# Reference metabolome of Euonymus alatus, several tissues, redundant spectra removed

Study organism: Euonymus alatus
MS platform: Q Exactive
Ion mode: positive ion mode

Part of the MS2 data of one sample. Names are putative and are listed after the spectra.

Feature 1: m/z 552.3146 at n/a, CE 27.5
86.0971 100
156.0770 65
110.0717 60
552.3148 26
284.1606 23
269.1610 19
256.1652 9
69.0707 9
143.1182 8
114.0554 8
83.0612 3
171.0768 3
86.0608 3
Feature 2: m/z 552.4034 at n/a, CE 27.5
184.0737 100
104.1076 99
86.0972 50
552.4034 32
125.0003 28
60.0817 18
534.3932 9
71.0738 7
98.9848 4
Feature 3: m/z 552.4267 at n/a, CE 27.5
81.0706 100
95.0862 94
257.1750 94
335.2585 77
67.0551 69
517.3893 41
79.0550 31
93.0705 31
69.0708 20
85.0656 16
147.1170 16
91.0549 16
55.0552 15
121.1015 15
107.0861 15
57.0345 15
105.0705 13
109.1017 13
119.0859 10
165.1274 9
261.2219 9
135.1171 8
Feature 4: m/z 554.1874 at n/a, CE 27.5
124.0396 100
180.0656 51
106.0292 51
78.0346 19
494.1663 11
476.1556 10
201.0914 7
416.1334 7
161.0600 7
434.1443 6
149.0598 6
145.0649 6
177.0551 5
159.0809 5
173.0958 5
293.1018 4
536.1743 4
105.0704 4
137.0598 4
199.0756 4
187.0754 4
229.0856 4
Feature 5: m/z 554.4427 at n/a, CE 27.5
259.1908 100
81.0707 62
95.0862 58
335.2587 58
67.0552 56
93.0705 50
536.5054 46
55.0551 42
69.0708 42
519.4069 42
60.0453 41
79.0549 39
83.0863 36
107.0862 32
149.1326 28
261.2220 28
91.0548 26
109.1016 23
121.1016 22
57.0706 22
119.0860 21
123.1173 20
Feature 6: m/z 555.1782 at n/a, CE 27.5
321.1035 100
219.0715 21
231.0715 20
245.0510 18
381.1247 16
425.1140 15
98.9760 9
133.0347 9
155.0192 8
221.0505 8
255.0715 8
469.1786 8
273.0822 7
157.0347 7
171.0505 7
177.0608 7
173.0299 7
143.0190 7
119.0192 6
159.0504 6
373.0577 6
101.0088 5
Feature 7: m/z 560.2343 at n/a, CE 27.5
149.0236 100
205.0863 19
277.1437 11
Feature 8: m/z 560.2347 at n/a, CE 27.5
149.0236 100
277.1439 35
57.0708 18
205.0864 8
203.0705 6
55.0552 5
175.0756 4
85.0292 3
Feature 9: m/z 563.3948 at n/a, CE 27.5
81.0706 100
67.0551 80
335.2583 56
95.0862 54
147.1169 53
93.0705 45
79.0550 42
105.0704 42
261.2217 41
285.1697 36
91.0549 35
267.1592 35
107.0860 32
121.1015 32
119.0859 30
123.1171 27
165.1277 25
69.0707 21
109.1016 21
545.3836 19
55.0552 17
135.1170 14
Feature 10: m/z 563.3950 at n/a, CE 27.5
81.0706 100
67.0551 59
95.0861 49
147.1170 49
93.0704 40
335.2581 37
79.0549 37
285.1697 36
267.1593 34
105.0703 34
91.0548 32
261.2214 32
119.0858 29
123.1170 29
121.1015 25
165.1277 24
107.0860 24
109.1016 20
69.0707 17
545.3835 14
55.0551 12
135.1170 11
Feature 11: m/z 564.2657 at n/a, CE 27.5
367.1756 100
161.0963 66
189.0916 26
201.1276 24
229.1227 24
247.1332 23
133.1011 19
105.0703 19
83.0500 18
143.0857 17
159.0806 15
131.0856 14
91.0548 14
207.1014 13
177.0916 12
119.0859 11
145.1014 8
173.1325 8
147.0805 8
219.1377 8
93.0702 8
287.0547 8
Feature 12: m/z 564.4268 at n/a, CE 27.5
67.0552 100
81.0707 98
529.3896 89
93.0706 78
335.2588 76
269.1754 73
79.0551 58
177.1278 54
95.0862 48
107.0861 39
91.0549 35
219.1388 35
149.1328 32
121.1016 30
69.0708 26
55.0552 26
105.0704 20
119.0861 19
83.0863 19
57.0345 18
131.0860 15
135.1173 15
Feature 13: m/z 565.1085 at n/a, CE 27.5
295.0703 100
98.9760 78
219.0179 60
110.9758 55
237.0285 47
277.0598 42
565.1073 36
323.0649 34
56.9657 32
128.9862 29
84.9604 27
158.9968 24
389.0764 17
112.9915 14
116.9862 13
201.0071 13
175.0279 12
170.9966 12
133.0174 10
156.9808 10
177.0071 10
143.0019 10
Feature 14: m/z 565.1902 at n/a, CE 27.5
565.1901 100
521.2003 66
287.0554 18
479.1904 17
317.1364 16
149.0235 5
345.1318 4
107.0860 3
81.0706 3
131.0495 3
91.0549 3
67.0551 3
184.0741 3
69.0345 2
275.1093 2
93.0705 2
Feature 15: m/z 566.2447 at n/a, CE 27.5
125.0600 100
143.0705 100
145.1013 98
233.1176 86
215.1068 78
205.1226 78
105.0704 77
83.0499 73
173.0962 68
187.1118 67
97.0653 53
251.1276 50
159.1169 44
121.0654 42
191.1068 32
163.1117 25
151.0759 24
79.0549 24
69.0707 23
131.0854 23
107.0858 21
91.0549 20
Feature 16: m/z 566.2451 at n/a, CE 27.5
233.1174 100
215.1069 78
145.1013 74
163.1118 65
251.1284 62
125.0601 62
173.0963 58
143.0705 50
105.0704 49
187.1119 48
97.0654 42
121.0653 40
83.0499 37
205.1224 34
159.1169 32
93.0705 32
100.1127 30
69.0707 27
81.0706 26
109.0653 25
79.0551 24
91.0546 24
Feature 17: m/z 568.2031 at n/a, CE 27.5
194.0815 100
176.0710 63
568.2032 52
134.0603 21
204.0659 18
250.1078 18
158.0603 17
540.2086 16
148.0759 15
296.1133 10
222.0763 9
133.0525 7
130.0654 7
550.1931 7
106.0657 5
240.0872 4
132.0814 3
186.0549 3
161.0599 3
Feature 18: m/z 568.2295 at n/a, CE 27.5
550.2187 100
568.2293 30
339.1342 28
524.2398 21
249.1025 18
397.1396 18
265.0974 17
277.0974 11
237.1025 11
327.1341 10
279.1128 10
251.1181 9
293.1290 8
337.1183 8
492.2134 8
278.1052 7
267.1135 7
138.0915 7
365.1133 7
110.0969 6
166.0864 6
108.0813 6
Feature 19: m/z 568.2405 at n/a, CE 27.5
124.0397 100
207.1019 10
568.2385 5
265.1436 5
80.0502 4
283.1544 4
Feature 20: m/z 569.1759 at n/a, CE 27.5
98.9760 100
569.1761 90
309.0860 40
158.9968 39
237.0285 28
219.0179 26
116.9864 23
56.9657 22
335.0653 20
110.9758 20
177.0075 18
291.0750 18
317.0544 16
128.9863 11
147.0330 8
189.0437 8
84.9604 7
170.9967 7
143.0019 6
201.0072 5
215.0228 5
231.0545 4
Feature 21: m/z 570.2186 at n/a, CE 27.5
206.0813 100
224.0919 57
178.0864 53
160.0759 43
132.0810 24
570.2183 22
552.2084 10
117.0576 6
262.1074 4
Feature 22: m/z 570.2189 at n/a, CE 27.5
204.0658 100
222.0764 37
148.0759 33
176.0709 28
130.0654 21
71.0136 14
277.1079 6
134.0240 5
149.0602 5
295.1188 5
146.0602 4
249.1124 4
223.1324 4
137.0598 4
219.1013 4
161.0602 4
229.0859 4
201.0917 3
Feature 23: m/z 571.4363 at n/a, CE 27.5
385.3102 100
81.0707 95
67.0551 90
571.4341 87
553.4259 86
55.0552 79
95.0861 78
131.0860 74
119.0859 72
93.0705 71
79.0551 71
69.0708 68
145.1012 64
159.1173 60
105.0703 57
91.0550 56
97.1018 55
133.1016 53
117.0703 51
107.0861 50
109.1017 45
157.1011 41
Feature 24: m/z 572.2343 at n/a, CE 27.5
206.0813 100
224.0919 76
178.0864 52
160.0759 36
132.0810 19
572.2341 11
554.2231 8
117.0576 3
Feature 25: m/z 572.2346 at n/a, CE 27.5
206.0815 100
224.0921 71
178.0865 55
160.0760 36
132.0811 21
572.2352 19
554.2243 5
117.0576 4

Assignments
1 (552.3146): Ion formula C25H42N7O7+; adduct and structure open. Estimated probability 0.99.
Peak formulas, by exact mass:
69.0707 C5H9+
86.0971 C5H12N+
110.0717 C5H8N3+
114.0554 C5H8NO2+
143.1182 C7H15N2O+
156.0770 C6H10N3O2+
284.1606 C13H22N3O4+
552.3148 precursor
2 (552.4034): LPC 20:0, C28H58NO7P, [M+H]+; lysophosphatidylcholine by its class-specific fragments.
Peak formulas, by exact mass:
60.0817 C3H10N+
86.0972 C5H12N+
98.9848 H4O4P+
104.1076 C5H14NO+
125.0003 C2H6O4P+
184.0737 C5H15NO4P+
534.3932 C28H57NO6P+ loss of H2O
552.4034 precursor
3 (552.4267): C32H58NO6+; most likely C32H54O6 as [M+NH4]+. No structure assigned.
Peak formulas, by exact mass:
55.0552 C4H7+
57.0345 C3H5O+
67.0551 C5H7+
69.0708 C5H9+
79.0550 C6H7+
81.0706 C6H9+
85.0656 C5H9O+
91.0549 C7H7+
93.0705 C7H9+
95.0862 C7H11+
105.0705 C8H9+
107.0861 C8H11+
109.1017 C8H13+
119.0859 C9H11+
121.1015 C9H13+
135.1171 C10H15+
147.1170 C11H15+
165.1274 C11H17O+
257.1750 C14H25O4+
261.2219 C18H29O+
335.2585 C21H35O3+
517.3893 C32H53O5+ loss of H2O + NH3
4 (554.1874): Ion formula C25H32NO13+; adduct and structure open. Estimated probability 0.98.
Peak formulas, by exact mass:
78.0346 C5H4N+
105.0704 C8H9+
106.0292 C6H4NO+
124.0396 C6H6NO2+
137.0598 C8H9O2+
145.0649 C10H9O+
149.0598 C9H9O2+
159.0809 C11H11O+
161.0600 C10H9O2+
173.0958 C12H13O+
177.0551 C10H9O3+
180.0656 C9H10NO3+
187.0754 C12H11O2+
199.0756 C13H11O2+
201.0914 C13H13O2+
293.1018 C15H17O6+
434.1443 C21H24NO9+
476.1556 C23H26NO10+ loss of C2H6O3
494.1663 C23H28NO11+ loss of C2H4O2
5 (554.4427): Ion formula C32H60NO6+; adduct and structure open. Estimated probability 0.99.
Peak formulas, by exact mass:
55.0551 C4H7+
57.0706 C4H9+
67.0552 C5H7+
69.0708 C5H9+
79.0549 C6H7+
81.0707 C6H9+
83.0863 C6H11+
91.0548 C7H7+
93.0705 C7H9+
95.0862 C7H11+
107.0862 C8H11+
109.1016 C8H13+
119.0860 C9H11+
121.1016 C9H13+
123.1173 C9H15+
149.1326 C11H17+
259.1908 C14H27O4+
261.2220 C18H29O+
335.2587 C21H35O3+
519.4069 C32H55O5+ loss of H2O + NH3
6 (555.1782): No confident match or formula.
7 (560.2343): C25H38NO13+; most likely C25H34O13 as [M+NH4]+. No structure assigned.
Peak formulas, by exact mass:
149.0236 C8H5O3+
205.0863 C12H13O3+
277.1437 C16H21O4+
8 (560.2347): C25H38NO13+; most likely C25H34O13 as [M+NH4]+. No structure assigned. Estimated probability 0.98.
Peak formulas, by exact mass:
55.0552 C4H7+
57.0708 C4H9+
149.0236 C8H5O3+
203.0705 C12H11O3+
205.0864 C12H13O3+
277.1439 C16H21O4+
9 (563.3948): Ion formula C33H55O7+; adduct and structure open. Estimated probability 0.98.
Peak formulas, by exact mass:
55.0552 C4H7+
67.0551 C5H7+
69.0707 C5H9+
79.0550 C6H7+
81.0706 C6H9+
91.0549 C7H7+
93.0705 C7H9+
95.0862 C7H11+
105.0704 C8H9+
107.0860 C8H11+
109.1016 C8H13+
119.0859 C9H11+
121.1015 C9H13+
123.1171 C9H15+
135.1170 C10H15+
147.1169 C11H15+
165.1277 C11H17O+
261.2217 C18H29O+
267.1592 C15H23O4+
285.1697 C15H25O5+
335.2583 C21H35O3+
545.3836 C33H53O6+ loss of H2O
10 (563.3950): Ion formula C33H55O7+; adduct and structure open. Estimated probability 0.98.
Peak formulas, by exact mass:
55.0551 C4H7+
67.0551 C5H7+
69.0707 C5H9+
79.0549 C6H7+
81.0706 C6H9+
91.0548 C7H7+
93.0704 C7H9+
95.0861 C7H11+
105.0703 C8H9+
107.0860 C8H11+
109.1016 C8H13+
119.0858 C9H11+
121.1015 C9H13+
123.1170 C9H15+
135.1170 C10H15+
147.1170 C11H15+
165.1277 C11H17O+
261.2214 C18H29O+
267.1593 C15H23O4+
285.1697 C15H25O5+
335.2581 C21H35O3+
545.3835 C33H53O6+ loss of H2O
11 (564.2657): Ion formula C25H42NO13+; adduct and structure open. Estimated probability 0.90.
Peak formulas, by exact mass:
83.0500 C5H7O+
91.0548 C7H7+
93.0702 C7H9+
105.0703 C8H9+
119.0859 C9H11+
131.0856 C10H11+
133.1011 C10H13+
143.0857 C11H11+
145.1014 C11H13+
147.0805 C10H11O+
159.0806 C11H11O+
161.0963 C11H13O+
173.1325 C13H17+
177.0916 C11H13O2+
189.0916 C12H13O2+
201.1276 C14H17O+
207.1014 C12H15O3+
219.1377 C14H19O2+
229.1227 C15H17O2+
247.1332 C15H19O3+
367.1756 C19H27O7+
12 (564.4268): C33H58NO6+; most likely C33H54O6 as [M+NH4]+. No structure assigned. Estimated probability 0.99.
Peak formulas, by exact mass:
55.0552 C4H7+
57.0345 C3H5O+
67.0552 C5H7+
69.0708 C5H9+
79.0551 C6H7+
81.0707 C6H9+
83.0863 C6H11+
91.0549 C7H7+
93.0706 C7H9+
95.0862 C7H11+
105.0704 C8H9+
107.0861 C8H11+
119.0861 C9H11+
121.1016 C9H13+
131.0860 C10H11+
135.1173 C10H15+
149.1328 C11H17+
177.1278 C12H17O+
219.1388 C14H19O2+
269.1754 C15H25O4+
335.2588 C21H35O3+
529.3896 C33H53O5+ loss of H2O + NH3
13 (565.1085): Unknown.
14 (565.1902): C25H34NaO13+; most likely C25H34O13 as [M+Na]+. No structure assigned.
Peak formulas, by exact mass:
67.0551 C5H7+
81.0706 C6H9+
91.0549 C7H7+
107.0860 C8H11+
131.0495 C9H7O+
149.0235 C8H5O3+
287.0554 C15H11O6+
317.1364 C16H22NaO5+
345.1318 C17H22NaO6+
479.1904 C22H32NaO10+ loss of C3H2O3
521.2003 C24H34NaO11+ loss of CO2
565.1901 precursor
15 (566.2447): C24H40NO14+; most likely C24H36O14 as [M+NH4]+. No structure assigned. Estimated probability 0.71.
Peak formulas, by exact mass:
69.0707 C5H9+
79.0549 C6H7+
83.0499 C5H7O+
91.0549 C7H7+
97.0653 C6H9O+
105.0704 C8H9+
107.0858 C8H11+
121.0654 C8H9O+
125.0600 C7H9O2+
131.0854 C10H11+
143.0705 C7H11O3+
145.1013 C11H13+
151.0759 C9H11O2+
159.1169 C12H15+
163.1117 C11H15O+
173.0962 C12H13O+
187.1118 C13H15O+
191.1068 C12H15O2+
205.1226 C13H17O2+
215.1068 C14H15O2+
233.1176 C14H17O3+
251.1276 C14H19O4+
16 (566.2451): Ion formula C24H40NO14+; adduct and structure open.
Peak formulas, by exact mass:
69.0707 C5H9+
79.0551 C6H7+
81.0706 C6H9+
83.0499 C5H7O+
91.0546 C7H7+
93.0705 C7H9+
97.0654 C6H9O+
105.0704 C8H9+
109.0653 C7H9O+
121.0653 C8H9O+
125.0601 C7H9O2+
143.0705 C7H11O3+
145.1013 C11H13+
159.1169 C12H15+
163.1118 C11H15O+
173.0963 C12H13O+
187.1119 C13H15O+
205.1224 C13H17O2+
215.1069 C14H15O2+
233.1174 C14H17O3+
251.1284 C14H19O4+
17 (568.2031): Ion formula C26H34NO13+; adduct and structure open.
Peak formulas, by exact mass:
106.0657 C7H8N+
130.0654 C9H8N+
134.0603 C8H8NO+
148.0759 C9H10NO+
158.0603 C10H8NO+
176.0710 C10H10NO2+
194.0815 C10H12NO3+
204.0659 C11H10NO3+
222.0763 C11H12NO4+
250.1078 C13H16NO4+
296.1133 C14H18NO6+
540.2086 C25H34NO12+ loss of CO
550.1931 C26H32NO12+ loss of H2O
568.2032 precursor
18 (568.2295): C29H34N3O9+; most likely C29H33N3O9 as [M+H]+. No structure assigned. Estimated probability 0.95.
Peak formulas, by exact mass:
108.0813 C7H10N+
110.0969 C7H12N+
138.0915 C8H12NO+
166.0864 C9H12NO2+
237.1025 C15H13N2O+
249.1025 C16H13N2O+
251.1181 C16H15N2O+
265.0974 C16H13N2O2+
267.1135 C16H15N2O2+
277.0974 C17H13N2O2+
279.1128 C17H15N2O2+
293.1290 C18H17N2O2+
327.1341 C18H19N2O4+
337.1183 C19H17N2O4+
339.1342 C19H19N2O4+
365.1133 C20H17N2O5+
397.1396 C21H21N2O6+
492.2134 C27H30N3O6+ loss of C2H4O3
524.2398 C28H34N3O7+ loss of CO2
550.2187 C29H32N3O8+ loss of H2O
568.2293 precursor
19 (568.2405): No confident match or formula.
20 (569.1759): No annotation.
21 (570.2186): Ion formula probably C26H36NO13+. Estimated probability 0.79.
Peak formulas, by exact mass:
132.0810 C9H10N+
160.0759 C10H10NO+
178.0864 C10H12NO2+
206.0813 C11H12NO3+
224.0919 C11H14NO4+
552.2084 C26H34NO12+ loss of H2O
570.2183 precursor
22 (570.2189): Ion formula probably C26H36NO13+.
Peak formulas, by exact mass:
71.0136 C3H3O2+
130.0654 C9H8N+
134.0240 C7H4NO2+
137.0598 C8H9O2+
146.0602 C9H8NO+
148.0759 C9H10NO+
149.0602 C9H9O2+
176.0709 C10H10NO2+
204.0658 C11H10NO3+
222.0764 C11H12NO4+
249.1124 C14H17O4+
277.1079 C15H17O5+
295.1188 C15H19O6+
23 (571.4363): Ion formula C36H59O5+; adduct and structure open. Estimated probability 0.96.
Peak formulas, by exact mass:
55.0552 C4H7+
67.0551 C5H7+
69.0708 C5H9+
79.0551 C6H7+
81.0707 C6H9+
91.0550 C7H7+
93.0705 C7H9+
95.0861 C7H11+
97.1018 C7H13+
105.0703 C8H9+
107.0861 C8H11+
109.1017 C8H13+
117.0703 C9H9+
119.0859 C9H11+
131.0860 C10H11+
133.1016 C10H13+
145.1012 C11H13+
157.1011 C12H13+
159.1173 C12H15+
385.3102 C26H41O2+
553.4259 C36H57O4+ loss of H2O
571.4341 precursor
24 (572.2343): Ion formula C26H38NO13+; adduct and structure open. Estimated probability 0.93.
Peak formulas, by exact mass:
132.0810 C9H10N+
160.0759 C10H10NO+
178.0864 C10H12NO2+
206.0813 C11H12NO3+
224.0919 C11H14NO4+
554.2231 C26H36NO12+ loss of H2O
572.2341 precursor
25 (572.2346): Ion formula C26H38NO13+; adduct and structure open.
Peak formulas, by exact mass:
132.0811 C9H10N+
160.0760 C10H10NO+
178.0865 C10H12NO2+
206.0815 C11H12NO3+
224.0921 C11H14NO4+
554.2243 C26H36NO12+ loss of H2O
572.2352 precursor
